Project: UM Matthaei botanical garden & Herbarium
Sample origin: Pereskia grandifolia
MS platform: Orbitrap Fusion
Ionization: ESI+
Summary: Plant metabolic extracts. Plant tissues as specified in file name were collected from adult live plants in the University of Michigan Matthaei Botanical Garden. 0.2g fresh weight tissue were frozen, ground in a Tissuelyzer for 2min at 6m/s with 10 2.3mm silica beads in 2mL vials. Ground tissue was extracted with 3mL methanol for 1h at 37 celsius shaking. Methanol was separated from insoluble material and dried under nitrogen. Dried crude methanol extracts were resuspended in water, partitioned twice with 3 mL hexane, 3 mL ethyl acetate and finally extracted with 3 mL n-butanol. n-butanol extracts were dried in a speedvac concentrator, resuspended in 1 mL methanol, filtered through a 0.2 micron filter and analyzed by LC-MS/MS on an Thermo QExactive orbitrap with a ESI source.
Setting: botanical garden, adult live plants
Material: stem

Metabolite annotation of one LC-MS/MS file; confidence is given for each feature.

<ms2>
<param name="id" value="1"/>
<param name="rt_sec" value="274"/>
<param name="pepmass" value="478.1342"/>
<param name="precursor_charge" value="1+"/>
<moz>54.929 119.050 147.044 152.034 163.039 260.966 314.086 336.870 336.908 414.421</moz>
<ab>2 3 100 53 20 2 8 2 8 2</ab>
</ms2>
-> Ion formula probably C22H24NO11+. (p = 0.68).
Peak formulas, by exact mass: m/z 314.086 C13H16NO8+ (loss of C9H8O3) | m/z 163.039 C9H7O3+ | m/z 152.034 C7H6NO3+ | m/z 147.044 C9H7O2+

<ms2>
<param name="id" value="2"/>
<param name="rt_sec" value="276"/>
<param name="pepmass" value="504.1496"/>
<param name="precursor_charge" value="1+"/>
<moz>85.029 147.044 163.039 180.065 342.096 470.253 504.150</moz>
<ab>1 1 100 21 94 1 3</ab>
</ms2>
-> The ion is C24H26NO11+. (p = 0.99).
Peak formulas, by exact mass: m/z 504.150 C24H26NO11+ (precursor) | m/z 342.096 C18H16NO6+ (loss of C6H10O5) | m/z 180.065 C9H10NO3+ | m/z 163.039 C9H7O3+

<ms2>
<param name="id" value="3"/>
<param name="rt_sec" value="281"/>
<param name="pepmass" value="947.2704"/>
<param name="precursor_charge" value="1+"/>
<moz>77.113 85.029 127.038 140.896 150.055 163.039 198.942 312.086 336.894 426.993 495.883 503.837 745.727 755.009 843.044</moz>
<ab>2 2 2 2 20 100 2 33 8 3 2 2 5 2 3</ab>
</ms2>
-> Unassigned.

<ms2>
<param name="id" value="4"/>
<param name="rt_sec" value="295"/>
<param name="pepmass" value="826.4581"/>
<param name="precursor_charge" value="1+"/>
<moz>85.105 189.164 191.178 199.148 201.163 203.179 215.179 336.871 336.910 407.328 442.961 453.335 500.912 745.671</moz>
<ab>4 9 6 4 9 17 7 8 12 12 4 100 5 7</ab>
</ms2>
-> Likely formula C42H64O15 ([M+NH4]+, ion C42H68NO15+). (p = 0.92).
Structure candidates for C42H64O15 [M+NH4]+, most likely first: CC1(C(=O)O)CCC2(C)CCC3(C)C(=CC(=O)C4C5(C)CCC(OC6OC(CO)C(O)C(O)C6OC6OC(C(=O)O)C(O)C(O)C6O)C(C)(C)C5CCC43C)C2C1 (0.11) | CC1(C)CCC2(C(=O)OC3OC(CO)C(O)C(O)C3O)CC=C3C4(C)CCC5C(C)(C)C(OC6OC(C(=O)O)C(O)C(O)C6O)CCC5(C)C4C4OC4C3(C)C2C1 (0.03) | other (0.86)
Peak formulas, by exact mass: m/z 453.335 C30H45O3+ | m/z 215.179 C16H23+ | m/z 203.179 C15H23+ | m/z 201.163 C15H21+ | m/z 199.148 C15H19+ | m/z 189.164 C14H21+

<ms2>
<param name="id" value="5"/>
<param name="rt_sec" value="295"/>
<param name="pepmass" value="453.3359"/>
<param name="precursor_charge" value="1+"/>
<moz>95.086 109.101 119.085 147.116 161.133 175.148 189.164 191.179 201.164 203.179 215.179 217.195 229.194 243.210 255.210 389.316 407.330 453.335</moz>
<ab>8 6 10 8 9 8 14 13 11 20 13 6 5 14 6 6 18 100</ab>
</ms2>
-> Level 3: related to the [M+H-H2O]+ ion of 3-Hydroxy-11-ursen-28,13-olide, CC1CCC23CCC4(C)C5(C)CCC6C(C)(C)C(O)CCC6(C)C5C=CC4(OC2=O)C3C1C, with +O (+15.9949 Da). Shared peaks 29, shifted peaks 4. That gives C30H45O3+. The scaffold is a hypothesis. May be an in-source fragment of 4.
Peak formulas, by exact mass: m/z 453.335 C30H45O3+ (precursor) | m/z 407.330 C29H43O+ (loss of CH2O2) | m/z 243.210 C18H27+ | m/z 229.194 C17H25+ | m/z 215.179 C16H23+ | m/z 203.179 C15H23+ | m/z 201.164 C15H21+ | m/z 191.179 C14H23+ | m/z 189.164 C14H21+ | m/z 175.148 C13H19+ | m/z 161.133 C12H17+ | m/z 147.116 C11H15+ | m/z 119.085 C9H11+ | m/z 109.101 C8H13+ | m/z 95.086 C7H11+

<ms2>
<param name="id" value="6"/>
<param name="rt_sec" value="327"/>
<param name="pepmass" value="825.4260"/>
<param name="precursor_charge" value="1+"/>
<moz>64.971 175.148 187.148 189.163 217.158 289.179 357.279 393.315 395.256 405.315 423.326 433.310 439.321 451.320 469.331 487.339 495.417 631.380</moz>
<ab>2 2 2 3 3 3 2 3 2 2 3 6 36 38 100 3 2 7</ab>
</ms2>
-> Likely formula C42H64O16 ([M+H]+, ion C42H65O16+). Class: Prenol lipids. (p = 0.93).
Peak formulas, by exact mass: m/z 469.331 C30H45O4+ | m/z 451.320 C30H43O3+ | m/z 439.321 C29H43O3+ | m/z 433.310 C30H41O2+

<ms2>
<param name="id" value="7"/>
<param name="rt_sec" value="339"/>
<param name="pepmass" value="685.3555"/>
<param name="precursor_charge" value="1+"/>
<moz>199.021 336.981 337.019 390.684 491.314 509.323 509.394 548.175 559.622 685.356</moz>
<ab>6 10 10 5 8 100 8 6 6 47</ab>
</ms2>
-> Likely formula C36H54O11 ([M+Na]+, ion C36H54NaO11+). (p = 0.94).
Peak formulas, by exact mass: m/z 685.356 C36H54NaO11+ (precursor) | m/z 509.323 C30H46NaO5+ (loss of C6H8O6) | m/z 337.019 C14H9O10+ | m/z 336.981 C11H6NaO11+ | m/z 199.021 C6H8NaO6+

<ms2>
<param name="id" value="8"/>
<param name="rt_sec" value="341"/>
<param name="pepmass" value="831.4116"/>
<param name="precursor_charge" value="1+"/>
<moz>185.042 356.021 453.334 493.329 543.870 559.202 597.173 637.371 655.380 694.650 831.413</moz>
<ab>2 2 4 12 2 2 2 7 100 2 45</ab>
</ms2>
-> Likely formula C42H64O15 ([M+Na]+, ion C42H64NaO15+). (p = 0.96).
Peak formulas, by exact mass: m/z 831.413 C42H64NaO15+ (precursor) | m/z 655.380 C36H56NaO9+ (loss of C6H8O6) | m/z 493.329 C30H46NaO4+ | m/z 453.334 C28H46NaO3+

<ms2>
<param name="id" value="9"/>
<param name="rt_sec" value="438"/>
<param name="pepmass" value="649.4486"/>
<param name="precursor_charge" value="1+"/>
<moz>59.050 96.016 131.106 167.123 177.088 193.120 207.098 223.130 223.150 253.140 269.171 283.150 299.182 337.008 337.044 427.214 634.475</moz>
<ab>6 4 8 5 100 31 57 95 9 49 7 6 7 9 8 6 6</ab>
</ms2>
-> No confident match or formula.

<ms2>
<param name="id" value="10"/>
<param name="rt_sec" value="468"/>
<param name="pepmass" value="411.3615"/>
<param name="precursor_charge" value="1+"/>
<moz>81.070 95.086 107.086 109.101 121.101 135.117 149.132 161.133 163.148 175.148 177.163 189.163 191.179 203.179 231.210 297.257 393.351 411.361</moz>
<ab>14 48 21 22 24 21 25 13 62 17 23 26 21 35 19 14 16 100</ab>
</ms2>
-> The ion is C29H47O+. Class: Prenol lipids. (p = 1.00).
Peak formulas, by exact mass: m/z 411.361 C29H47O+ (precursor) | m/z 393.351 C29H45+ (loss of H2O) | m/z 297.257 C22H33+ (loss of C7H14O) | m/z 231.210 C17H27+ (loss of C12H20O) | m/z 203.179 C15H23+ | m/z 191.179 C14H23+ | m/z 189.163 C14H21+ | m/z 177.163 C13H21+ | m/z 175.148 C13H19+ | m/z 163.148 C12H19+ | m/z 161.133 C12H17+ | m/z 149.132 C11H17+ | m/z 135.117 C10H15+ | m/z 121.101 C9H13+ | m/z 109.101 C8H13+ | m/z 107.086 C8H11+ | m/z 95.086 C7H11+ | m/z 81.070 C6H9+
